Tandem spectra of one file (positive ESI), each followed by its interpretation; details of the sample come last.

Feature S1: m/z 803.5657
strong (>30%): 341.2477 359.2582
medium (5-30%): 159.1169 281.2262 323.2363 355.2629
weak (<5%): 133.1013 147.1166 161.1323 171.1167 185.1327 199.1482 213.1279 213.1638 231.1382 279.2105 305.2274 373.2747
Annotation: Not annotated. Retention 4.9 min.

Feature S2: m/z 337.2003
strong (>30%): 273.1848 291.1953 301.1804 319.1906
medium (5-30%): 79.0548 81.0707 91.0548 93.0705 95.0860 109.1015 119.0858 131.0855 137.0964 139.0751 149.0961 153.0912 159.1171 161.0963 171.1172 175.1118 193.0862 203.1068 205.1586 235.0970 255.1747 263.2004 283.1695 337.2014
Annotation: The ion is C19H29O5+. Estimated probability 0.98. Retention 4.8 min.
Assigned peaks: m/z 337.2014 C19H29O5+ precursor; m/z 319.1906 C19H27O4+ (H2O lost); m/z 301.1804 C19H25O3+ (2 H2O lost); m/z 291.1953 C18H27O3+ (CH2O2 lost); m/z 283.1695 C19H23O2+ (3 H2O lost); m/z 273.1848 C18H25O2+ (CH2O2 + H2O lost); m/z 263.2004 C17H27O2+ (C2H2O3 lost); m/z 255.1747 C18H23O+ (CH6O4 lost); m/z 235.0970 C13H15O4+; m/z 205.1586 C14H21O+; m/z 203.1068 C13H15O2+; m/z 193.0862 C11H13O3+; m/z 175.1118 C12H15O+; m/z 171.1172 C13H15+; m/z 161.0963 C11H13O+; m/z 159.1171 C12H15+; m/z 153.0912 C9H13O2+; m/z 149.0961 C10H13O+; m/z 139.0751 C8H11O2+; m/z 137.0964 C9H13O+; m/z 131.0855 C10H11+; m/z 119.0858 C9H11+; m/z 109.1015 C8H13+; m/z 95.0860 C7H11+; m/z 93.0705 C7H9+; m/z 91.0548 C7H7+; m/z 81.0707 C6H9+; m/z 79.0548 C6H7+

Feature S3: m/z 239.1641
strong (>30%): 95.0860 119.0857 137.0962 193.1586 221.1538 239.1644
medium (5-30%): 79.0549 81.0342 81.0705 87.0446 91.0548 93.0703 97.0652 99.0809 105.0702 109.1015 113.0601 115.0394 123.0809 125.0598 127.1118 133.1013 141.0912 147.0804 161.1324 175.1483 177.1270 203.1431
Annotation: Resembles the [M+H-H2O]+ spectrum of 5-hydroxyculmorin (CC1(C)C(O)CCC2(C)C3C(O)CC2(C)C(O)C31, m/z 237.1849); the precursor differs by +O -CH2. Ion formula C14H23O3+. The link is tentative. Retention 5.4 min.
Assigned peaks: m/z 239.1644 C14H23O3+ precursor; m/z 221.1538 C14H21O2+ (H2O lost); m/z 203.1431 C14H19O+ (2 H2O lost); m/z 193.1586 C13H21O+ (CH2O2 lost); m/z 177.1270 C12H17O+ (C2H6O2 lost); m/z 175.1483 C13H19+ (CH2O2 + H2O lost); m/z 161.1324 C12H17+ (C2H6O3 lost); m/z 137.0962 C9H13O+; m/z 125.0598 C7H9O2+; m/z 123.0809 C8H11O+; m/z 119.0857 C9H11+; m/z 113.0601 C6H9O2+; m/z 109.1015 C8H13+; m/z 105.0702 C8H9+; m/z 99.0809 C6H11O+; m/z 97.0652 C6H9O+; m/z 95.0860 C7H11+; m/z 93.0703 C7H9+; m/z 91.0548 C7H7+; m/z 87.0446 C4H7O2+; m/z 81.0705 C6H9+

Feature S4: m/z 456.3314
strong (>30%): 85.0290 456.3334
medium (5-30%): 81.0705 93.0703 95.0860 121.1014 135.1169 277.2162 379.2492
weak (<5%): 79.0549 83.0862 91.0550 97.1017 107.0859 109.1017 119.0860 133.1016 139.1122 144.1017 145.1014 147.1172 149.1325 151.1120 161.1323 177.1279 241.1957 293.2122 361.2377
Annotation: Level 3: CAR 18:2;O2 | C25H45NO6 | [M+H]+. Retention 5.0 min.
Assigned peaks: m/z 456.3334 C25H46NO6+ precursor; m/z 379.2492 C22H35O5+ (C3H11NO lost); m/z 361.2377 C22H33O4+ (C3H13NO2 lost); m/z 293.2122 C18H29O3+; m/z 277.2162 C18H29O2+; m/z 241.1957 C18H25+; m/z 177.1279 C12H17O+; m/z 161.1323 C12H17+; m/z 151.1120 C10H15O+; m/z 149.1325 C11H17+; m/z 147.1172 C11H15+; m/z 145.1014 C11H13+; m/z 144.1017 C7H14NO2+; m/z 139.1122 C9H15O+; m/z 135.1169 C10H15+; m/z 119.0860 C9H11+; m/z 109.1017 C8H13+; m/z 107.0859 C8H11+; m/z 97.1017 C7H13+; m/z 95.0860 C7H11+; m/z 93.0703 C7H9+; m/z 91.0550 C7H7+; m/z 85.0290 C4H5O2+; m/z 83.0862 C6H11+; m/z 81.0705 C6H9+; m/z 79.0549 C6H7+

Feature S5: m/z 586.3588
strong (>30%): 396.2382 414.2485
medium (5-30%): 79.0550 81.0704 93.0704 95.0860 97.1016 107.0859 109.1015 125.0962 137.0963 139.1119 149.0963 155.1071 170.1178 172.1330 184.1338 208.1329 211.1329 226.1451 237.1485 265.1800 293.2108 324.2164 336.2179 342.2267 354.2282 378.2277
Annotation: Precursor ion composition C30H52NO10+; no structure assigned. Retention 5.2 min.
Assigned peaks: m/z 414.2485 C21H36NO7+; m/z 396.2382 C21H34NO6+; m/z 378.2277 C21H32NO5+; m/z 354.2282 C19H32NO5+; m/z 342.2267 C18H32NO5+; m/z 336.2179 C19H30NO4+; m/z 324.2164 C18H30NO4+; m/z 293.2108 C18H29O3+; m/z 265.1800 C16H25O3+; m/z 237.1485 C14H21O3+; m/z 226.1451 C12H20NO3+; m/z 211.1329 C12H19O3+; m/z 208.1329 C12H18NO2+; m/z 184.1338 C10H18NO2+; m/z 172.1330 C9H18NO2+; m/z 170.1178 C9H16NO2+; m/z 155.1071 C9H15O2+; m/z 149.0963 C10H13O+; m/z 139.1119 C9H15O+; m/z 137.0963 C9H13O+; m/z 125.0962 C8H13O+; m/z 109.1015 C8H13+; m/z 107.0859 C8H11+; m/z 97.1016 C7H13+; m/z 95.0860 C7H11+; m/z 93.0704 C7H9+; m/z 81.0704 C6H9+; m/z 79.0550 C6H7+

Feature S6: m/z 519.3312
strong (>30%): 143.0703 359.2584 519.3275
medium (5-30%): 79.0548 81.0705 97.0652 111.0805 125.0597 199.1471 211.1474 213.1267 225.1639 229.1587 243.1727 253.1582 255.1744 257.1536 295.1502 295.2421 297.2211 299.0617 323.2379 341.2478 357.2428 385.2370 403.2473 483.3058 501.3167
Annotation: No confident match or formula. Retention 6.4 min.

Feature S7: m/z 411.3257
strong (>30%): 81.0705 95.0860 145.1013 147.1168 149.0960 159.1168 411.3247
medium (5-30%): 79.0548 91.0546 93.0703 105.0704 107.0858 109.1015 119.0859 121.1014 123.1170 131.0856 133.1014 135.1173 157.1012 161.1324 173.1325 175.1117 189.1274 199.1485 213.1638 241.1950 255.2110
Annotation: The ion is C28H43O2+. Likely class: Steroids and steroid derivatives. Estimated probability 0.98. Retention 6.1 min.
Assigned peaks: m/z 411.3247 C28H43O2+ precursor; m/z 255.2110 C19H27+; m/z 241.1950 C18H25+; m/z 213.1638 C16H21+; m/z 199.1485 C15H19+; m/z 189.1274 C13H17O+; m/z 175.1117 C12H15O+; m/z 173.1325 C13H17+; m/z 161.1324 C12H17+; m/z 159.1168 C12H15+; m/z 157.1012 C12H13+; m/z 149.0960 C10H13O+; m/z 147.1168 C11H15+; m/z 145.1013 C11H13+; m/z 135.1173 C10H15+; m/z 131.0856 C10H11+; m/z 123.1170 C9H15+; m/z 119.0859 C9H11+; m/z 109.1015 C8H13+; m/z 107.0858 C8H11+; m/z 105.0704 C8H9+; m/z 95.0860 C7H11+; m/z 93.0703 C7H9+; m/z 91.0546 C7H7+; m/z 81.0705 C6H9+; m/z 79.0548 C6H7+

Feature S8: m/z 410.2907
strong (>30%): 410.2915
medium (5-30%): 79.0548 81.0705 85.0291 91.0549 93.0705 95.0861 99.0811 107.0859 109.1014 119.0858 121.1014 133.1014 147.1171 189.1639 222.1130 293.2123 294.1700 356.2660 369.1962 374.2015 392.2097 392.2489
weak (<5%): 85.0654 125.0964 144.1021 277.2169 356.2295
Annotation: Level 3: CAR 16:3;O | C23H39NO5 | [M+H]+. Retention 4.9 min.
Assigned peaks: m/z 410.2915 C23H40NO5+ precursor; m/z 294.1700 C16H24NO4+; m/z 293.2123 C18H29O3+; m/z 277.2169 C18H29O2+; m/z 222.1130 C12H16NO3+; m/z 189.1639 C14H21+; m/z 147.1171 C11H15+; m/z 144.1021 C7H14NO2+; m/z 125.0964 C8H13O+; m/z 119.0858 C9H11+; m/z 109.1014 C8H13+; m/z 107.0859 C8H11+; m/z 99.0811 C6H11O+; m/z 95.0861 C7H11+; m/z 93.0705 C7H9+; m/z 91.0549 C7H7+; m/z 85.0654 C5H9O+; m/z 85.0291 C4H5O2+; m/z 81.0705 C6H9+; m/z 79.0548 C6H7+

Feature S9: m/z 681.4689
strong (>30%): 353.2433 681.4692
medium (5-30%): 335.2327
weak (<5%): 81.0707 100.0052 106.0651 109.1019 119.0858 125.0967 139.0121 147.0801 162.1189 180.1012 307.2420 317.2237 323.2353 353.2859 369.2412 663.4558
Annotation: No confident match or formula. Retention 4.9 min.

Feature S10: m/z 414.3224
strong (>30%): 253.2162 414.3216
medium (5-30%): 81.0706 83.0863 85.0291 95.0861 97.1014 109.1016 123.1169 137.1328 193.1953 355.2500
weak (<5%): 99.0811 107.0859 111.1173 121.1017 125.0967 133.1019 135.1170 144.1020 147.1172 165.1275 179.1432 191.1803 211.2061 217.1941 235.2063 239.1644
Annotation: Fragments are those of a acylcarnitine. Mass fits CAR 16:1;O, C23H43NO5, as [M+H]+. Retention 5.1 min.
Assigned peaks: m/z 414.3216 C23H44NO5+ precursor; m/z 253.2162 C16H29O2+; m/z 239.1644 C14H23O3+; m/z 235.2063 C16H27O+; m/z 211.2061 C14H27O+; m/z 193.1953 C14H25+; m/z 191.1803 C14H23+; m/z 179.1432 C12H19O+; m/z 165.1275 C11H17O+; m/z 147.1172 C11H15+; m/z 144.1020 C7H14NO2+; m/z 137.1328 C10H17+; m/z 135.1170 C10H15+; m/z 125.0967 C8H13O+; m/z 123.1169 C9H15+; m/z 111.1173 C8H15+; m/z 109.1016 C8H13+; m/z 107.0859 C8H11+; m/z 99.0811 C6H11O+; m/z 97.1014 C7H13+; m/z 95.0861 C7H11+; m/z 85.0291 C4H5O2+; m/z 83.0863 C6H11+; m/z 81.0706 C6H9+

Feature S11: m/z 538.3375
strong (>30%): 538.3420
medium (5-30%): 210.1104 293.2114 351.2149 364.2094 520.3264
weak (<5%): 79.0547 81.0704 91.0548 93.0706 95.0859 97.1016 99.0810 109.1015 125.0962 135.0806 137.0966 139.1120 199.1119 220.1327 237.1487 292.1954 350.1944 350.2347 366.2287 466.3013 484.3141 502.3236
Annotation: Not annotated. Retention 5.2 min.

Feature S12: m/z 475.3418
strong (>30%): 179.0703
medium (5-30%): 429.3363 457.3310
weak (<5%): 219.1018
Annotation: The ion is C29H47O5+. Estimated probability 0.99. Retention 7.5 min.
Assigned peaks: m/z 457.3310 C29H45O4+ (H2O lost); m/z 429.3363 C28H45O3+ (CH2O2 lost); m/z 219.1018 C13H15O3+; m/z 179.0703 C10H11O3+

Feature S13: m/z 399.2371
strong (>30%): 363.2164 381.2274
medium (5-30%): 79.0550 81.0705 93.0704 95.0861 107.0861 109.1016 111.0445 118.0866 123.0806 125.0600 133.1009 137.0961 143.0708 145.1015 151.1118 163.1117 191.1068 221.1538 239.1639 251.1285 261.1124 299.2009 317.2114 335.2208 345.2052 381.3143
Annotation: The ion is C21H35O7+. Estimated probability 0.99. Retention 5.2 min.
Assigned peaks: m/z 381.2274 C21H33O6+ (H2O lost); m/z 363.2164 C21H31O5+ (2 H2O lost); m/z 345.2052 C21H29O4+ (3 H2O lost); m/z 317.2114 C20H29O3+ (CH6O4 lost); m/z 299.2009 C20H27O2+; m/z 251.1285 C14H19O4+; m/z 239.1639 C14H23O3+; m/z 221.1538 C14H21O2+; m/z 191.1068 C12H15O2+; m/z 163.1117 C11H15O+; m/z 151.1118 C10H15O+; m/z 145.1015 C11H13+; m/z 143.0708 C7H11O3+; m/z 137.0961 C9H13O+; m/z 125.0600 C7H9O2+; m/z 123.0806 C8H11O+; m/z 111.0445 C6H7O2+; m/z 109.1016 C8H13+; m/z 107.0861 C8H11+; m/z 95.0861 C7H11+; m/z 93.0704 C7H9+; m/z 81.0705 C6H9+; m/z 79.0550 C6H7+

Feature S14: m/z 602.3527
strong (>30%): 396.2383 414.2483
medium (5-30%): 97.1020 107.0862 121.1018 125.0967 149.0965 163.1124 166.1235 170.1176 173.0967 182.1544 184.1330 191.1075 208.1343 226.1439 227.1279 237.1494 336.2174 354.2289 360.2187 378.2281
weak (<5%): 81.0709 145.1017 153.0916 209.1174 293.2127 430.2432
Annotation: Ion formula probably C30H52NO11+. Estimated probability 0.65. Retention 5.0 min.
Assigned peaks: m/z 430.2432 C21H36NO8+; m/z 414.2483 C21H36NO7+; m/z 396.2383 C21H34NO6+; m/z 378.2281 C21H32NO5+; m/z 354.2289 C19H32NO5+; m/z 336.2174 C19H30NO4+; m/z 293.2127 C18H29O3+; m/z 237.1494 C14H21O3+; m/z 227.1279 C12H19O4+; m/z 226.1439 C12H20NO3+; m/z 209.1174 C12H17O3+; m/z 208.1343 C12H18NO2+; m/z 191.1075 C12H15O2+; m/z 184.1330 C10H18NO2+; m/z 182.1544 C11H20NO+; m/z 173.0967 C12H13O+; m/z 170.1176 C9H16NO2+; m/z 166.1235 C10H16NO+; m/z 163.1124 C11H15O+; m/z 153.0916 C9H13O2+; m/z 149.0965 C10H13O+; m/z 145.1017 C11H13+; m/z 125.0967 C8H13O+; m/z 107.0862 C8H11+; m/z 97.1020 C7H13+; m/z 81.0709 C6H9+

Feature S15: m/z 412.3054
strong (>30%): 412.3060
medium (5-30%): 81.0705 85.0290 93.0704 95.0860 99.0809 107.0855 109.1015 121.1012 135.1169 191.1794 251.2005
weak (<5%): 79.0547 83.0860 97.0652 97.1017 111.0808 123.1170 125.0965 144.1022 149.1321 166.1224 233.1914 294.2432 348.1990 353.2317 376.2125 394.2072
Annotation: Lipid: CAR 16:2;O (C23H41NO5, [M+H]+). Retention 5.1 min.
Assigned peaks: m/z 412.3060 C23H42NO5+ precursor; m/z 353.2317 C20H33O5+ (C3H9N lost); m/z 294.2432 C18H32NO2+; m/z 251.2005 C16H27O2+; m/z 191.1794 C14H23+; m/z 166.1224 C10H16NO+; m/z 149.1321 C11H17+; m/z 144.1022 C7H14NO2+; m/z 135.1169 C10H15+; m/z 125.0965 C8H13O+; m/z 123.1170 C9H15+; m/z 111.0808 C7H11O+; m/z 109.1015 C8H13+; m/z 107.0855 C8H11+; m/z 99.0809 C6H11O+; m/z 97.1017 C7H13+; m/z 97.0652 C6H9O+; m/z 95.0860 C7H11+; m/z 93.0704 C7H9+; m/z 85.0290 C4H5O2+; m/z 83.0860 C6H11+; m/z 81.0705 C6H9+; m/z 79.0547 C6H7+

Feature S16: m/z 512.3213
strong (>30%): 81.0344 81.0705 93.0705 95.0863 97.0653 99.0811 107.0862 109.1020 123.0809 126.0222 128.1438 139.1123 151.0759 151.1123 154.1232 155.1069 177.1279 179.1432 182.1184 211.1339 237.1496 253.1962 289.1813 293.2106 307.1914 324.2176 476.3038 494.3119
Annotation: Ion formula probably C27H46NO8+. Estimated probability 0.86. Retention 4.8 min.
Assigned peaks: m/z 494.3119 C27H44NO7+ (H2O lost); m/z 324.2176 C18H30NO4+; m/z 307.1914 C18H27O4+; m/z 293.2106 C18H29O3+; m/z 289.1813 C18H25O3+; m/z 253.1962 C19H25+; m/z 237.1496 C14H21O3+; m/z 211.1339 C12H19O3+; m/z 182.1184 C10H16NO2+; m/z 179.1432 C12H19O+; m/z 177.1279 C12H17O+; m/z 155.1069 C9H15O2+; m/z 154.1232 C9H16NO+; m/z 151.1123 C10H15O+; m/z 151.0759 C9H11O2+; m/z 139.1123 C9H15O+; m/z 128.1438 C8H18N+; m/z 123.0809 C8H11O+; m/z 109.1020 C8H13+; m/z 107.0862 C8H11+; m/z 99.0811 C6H11O+; m/z 97.0653 C6H9O+; m/z 95.0863 C7H11+; m/z 93.0705 C7H9+; m/z 81.0705 C6H9+; m/z 81.0344 C5H5O+

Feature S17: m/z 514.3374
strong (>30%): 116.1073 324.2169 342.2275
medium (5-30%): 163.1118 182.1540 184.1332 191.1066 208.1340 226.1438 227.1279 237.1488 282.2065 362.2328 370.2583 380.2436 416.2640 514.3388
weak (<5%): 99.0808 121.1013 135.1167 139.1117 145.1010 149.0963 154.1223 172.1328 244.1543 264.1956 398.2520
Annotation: C27H48NO8+ fits the precursor and fragments; [M+H]+ of C27H47NO8. Structure not assigned. Retention 5.5 min.
Assigned peaks: m/z 514.3388 C27H48NO8+ precursor; m/z 416.2640 C21H38NO7+ (C6H10O lost); m/z 380.2436 C21H34NO5+; m/z 370.2583 C20H36NO5+; m/z 342.2275 C18H32NO5+; m/z 324.2169 C18H30NO4+; m/z 282.2065 C16H28NO3+; m/z 237.1488 C14H21O3+; m/z 227.1279 C12H19O4+; m/z 226.1438 C12H20NO3+; m/z 208.1340 C12H18NO2+; m/z 191.1066 C12H15O2+; m/z 184.1332 C10H18NO2+; m/z 182.1540 C11H20NO+; m/z 163.1118 C11H15O+; m/z 154.1223 C9H16NO+; m/z 116.1073 C6H14NO+

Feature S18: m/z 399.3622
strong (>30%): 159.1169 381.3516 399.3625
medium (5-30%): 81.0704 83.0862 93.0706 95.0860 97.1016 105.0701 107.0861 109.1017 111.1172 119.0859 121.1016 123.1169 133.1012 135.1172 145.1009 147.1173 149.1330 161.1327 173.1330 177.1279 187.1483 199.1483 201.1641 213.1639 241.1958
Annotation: The ion is C28H47O+. Likely class: Steroids and steroid derivatives. Possibly formed in the source. Estimated probability 1.00. Retention 7.6 min.
Assigned peaks: m/z 399.3625 C28H47O+ precursor; m/z 381.3516 C28H45+ (H2O lost); m/z 241.1958 C18H25+; m/z 213.1639 C16H21+; m/z 201.1641 C15H21+; m/z 199.1483 C15H19+; m/z 187.1483 C14H19+; m/z 177.1279 C12H17O+; m/z 173.1330 C13H17+; m/z 161.1327 C12H17+; m/z 159.1169 C12H15+; m/z 149.1330 C11H17+; m/z 147.1173 C11H15+; m/z 145.1009 C11H13+; m/z 135.1172 C10H15+; m/z 123.1169 C9H15+; m/z 119.0859 C9H11+; m/z 111.1172 C8H15+; m/z 109.1017 C8H13+; m/z 107.0861 C8H11+; m/z 105.0701 C8H9+; m/z 97.1016 C7H13+; m/z 95.0860 C7H11+; m/z 93.0706 C7H9+; m/z 83.0862 C6H11+; m/z 81.0704 C6H9+

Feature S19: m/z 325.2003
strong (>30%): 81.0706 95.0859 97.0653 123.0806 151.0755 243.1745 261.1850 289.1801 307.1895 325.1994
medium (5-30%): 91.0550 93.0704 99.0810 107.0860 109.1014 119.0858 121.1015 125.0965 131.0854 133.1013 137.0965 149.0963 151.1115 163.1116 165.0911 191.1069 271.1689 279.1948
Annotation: Unassigned. Retention 4.8 min.

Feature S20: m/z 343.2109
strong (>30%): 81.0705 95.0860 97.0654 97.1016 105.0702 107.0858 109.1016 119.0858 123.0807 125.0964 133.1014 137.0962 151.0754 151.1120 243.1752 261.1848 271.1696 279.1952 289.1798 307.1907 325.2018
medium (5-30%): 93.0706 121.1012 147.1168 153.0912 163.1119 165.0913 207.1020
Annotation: The ion is C18H31O6+. Estimated probability 0.98. Retention 4.8 min.
Assigned peaks: m/z 325.2018 C18H29O5+ (H2O lost); m/z 307.1907 C18H27O4+ (2 H2O lost); m/z 289.1798 C18H25O3+ (3 H2O lost); m/z 279.1952 C17H27O3+ (CH2O2 + H2O lost); m/z 271.1696 C18H23O2+ (H8O4 lost); m/z 261.1848 C17H25O2+ (CH6O4 lost); m/z 243.1752 C17H23O+; m/z 165.0913 C10H13O2+; m/z 163.1119 C11H15O+; m/z 153.0912 C9H13O2+; m/z 151.1120 C10H15O+; m/z 151.0754 C9H11O2+; m/z 147.1168 C11H15+; m/z 137.0962 C9H13O+; m/z 125.0964 C8H13O+; m/z 123.0807 C8H11O+; m/z 119.0858 C9H11+; m/z 109.1016 C8H13+; m/z 107.0858 C8H11+; m/z 105.0702 C8H9+; m/z 97.1016 C7H13+; m/z 97.0654 C6H9O+; m/z 95.0860 C7H11+; m/z 93.0706 C7H9+; m/z 81.0705 C6H9+

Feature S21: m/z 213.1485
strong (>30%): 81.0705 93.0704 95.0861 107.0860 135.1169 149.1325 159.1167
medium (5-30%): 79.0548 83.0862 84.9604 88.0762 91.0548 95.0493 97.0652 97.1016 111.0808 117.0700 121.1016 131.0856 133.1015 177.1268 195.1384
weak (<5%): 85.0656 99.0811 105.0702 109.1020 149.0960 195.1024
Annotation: The ion is C12H21O3+. Estimated probability 1.00. Retention 4.7 min.
Assigned peaks: m/z 195.1384 C12H19O2+ (H2O lost); m/z 177.1268 C12H17O+ (2 H2O lost); m/z 159.1167 C12H15+ (3 H2O lost); m/z 149.1325 C11H17+ (CH2O2 + H2O lost); m/z 149.0960 C10H13O+ (C2H8O2 lost); m/z 135.1169 C10H15+ (C2H6O3 lost); m/z 131.0856 C10H11+ (C2H10O3 lost); m/z 117.0700 C9H9+ (C3H12O3 lost); m/z 111.0808 C7H11O+; m/z 109.1020 C8H13+; m/z 107.0860 C8H11+; m/z 99.0811 C6H11O+; m/z 97.1016 C7H13+; m/z 97.0652 C6H9O+; m/z 95.0861 C7H11+; m/z 95.0493 C6H7O+; m/z 93.0704 C7H9+; m/z 91.0548 C7H7+; m/z 85.0656 C5H9O+; m/z 83.0862 C6H11+; m/z 81.0705 C6H9+; m/z 79.0548 C6H7+

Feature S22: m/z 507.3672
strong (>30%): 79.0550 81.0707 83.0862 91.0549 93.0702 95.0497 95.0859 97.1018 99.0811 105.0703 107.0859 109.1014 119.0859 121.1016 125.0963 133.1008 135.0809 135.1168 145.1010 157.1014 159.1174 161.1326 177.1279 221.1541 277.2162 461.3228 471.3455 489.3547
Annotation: The ion is C30H51O6+. Estimated probability 0.98. Retention 6.0 min.
Assigned peaks: m/z 277.2162 C18H29O2+; m/z 221.1541 C14H21O2+; m/z 177.1279 C12H17O+; m/z 161.1326 C12H17+; m/z 159.1174 C12H15+; m/z 157.1014 C12H13+; m/z 145.1010 C11H13+; m/z 135.1168 C10H15+; m/z 135.0809 C9H11O+; m/z 125.0963 C8H13O+; m/z 119.0859 C9H11+; m/z 109.1014 C8H13+; m/z 107.0859 C8H11+; m/z 105.0703 C8H9+; m/z 99.0811 C6H11O+; m/z 97.1018 C7H13+; m/z 95.0859 C7H11+; m/z 95.0497 C6H7O+; m/z 93.0702 C7H9+; m/z 91.0549 C7H7+; m/z 83.0862 C6H11+; m/z 81.0707 C6H9+; m/z 79.0550 C6H7+

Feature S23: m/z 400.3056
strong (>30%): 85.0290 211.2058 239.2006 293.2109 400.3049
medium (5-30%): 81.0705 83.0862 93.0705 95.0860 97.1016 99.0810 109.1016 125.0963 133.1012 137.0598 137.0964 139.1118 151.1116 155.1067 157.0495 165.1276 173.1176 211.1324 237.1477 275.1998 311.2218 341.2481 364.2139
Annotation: Lipid: CAR 15:1;O (C22H41NO5, [M+H]+). Retention 4.9 min.
Assigned peaks: m/z 400.3049 C22H42NO5+ precursor; m/z 311.2218 C18H31O4+ (C4H11NO lost); m/z 239.2006 C15H27O2+; m/z 211.2058 C14H27O+; m/z 211.1324 C12H19O3+; m/z 173.1176 C9H17O3+; m/z 165.1276 C11H17O+; m/z 157.0495 C7H9O4+; m/z 155.1067 C9H15O2+; m/z 151.1116 C10H15O+; m/z 139.1118 C9H15O+; m/z 137.0964 C9H13O+; m/z 137.0598 C8H9O2+; m/z 125.0963 C8H13O+; m/z 109.1016 C8H13+; m/z 99.0810 C6H11O+; m/z 97.1016 C7H13+; m/z 95.0860 C7H11+; m/z 93.0705 C7H9+; m/z 85.0290 C4H5O2+; m/z 83.0862 C6H11+; m/z 81.0705 C6H9+

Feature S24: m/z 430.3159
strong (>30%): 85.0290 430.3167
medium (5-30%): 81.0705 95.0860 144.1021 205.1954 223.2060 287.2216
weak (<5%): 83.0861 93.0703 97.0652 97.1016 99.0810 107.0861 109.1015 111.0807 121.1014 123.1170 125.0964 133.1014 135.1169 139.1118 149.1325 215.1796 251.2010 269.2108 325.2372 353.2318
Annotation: acylcarnitine; CAR 16:1;O2; C23H43NO6; [M+H]+. Retention 4.8 min.
Assigned peaks: m/z 430.3167 C23H44NO6+ precursor; m/z 353.2318 C20H33O5+ (C3H11NO lost); m/z 287.2216 C16H31O4+; m/z 269.2108 C16H29O3+; m/z 223.2060 C15H27O+; m/z 205.1954 C15H25+; m/z 149.1325 C11H17+; m/z 144.1021 C7H14NO2+; m/z 139.1118 C9H15O+; m/z 135.1169 C10H15+; m/z 109.1015 C8H13+; m/z 97.1016 C7H13+; m/z 95.0860 C7H11+; m/z 85.0290 C4H5O2+; m/z 81.0705 C6H9+

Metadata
Organism or sample type: Mus musculus
MS platform: Q Exactive
Method: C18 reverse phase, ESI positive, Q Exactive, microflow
Health: healthy
Treatment: iron-supplemented diet (0.6% Fe)
Time: day 54
Extract: methanol-water (4:1)
Material: feces
Title: 09182020 Mouse diet study microflow
Repository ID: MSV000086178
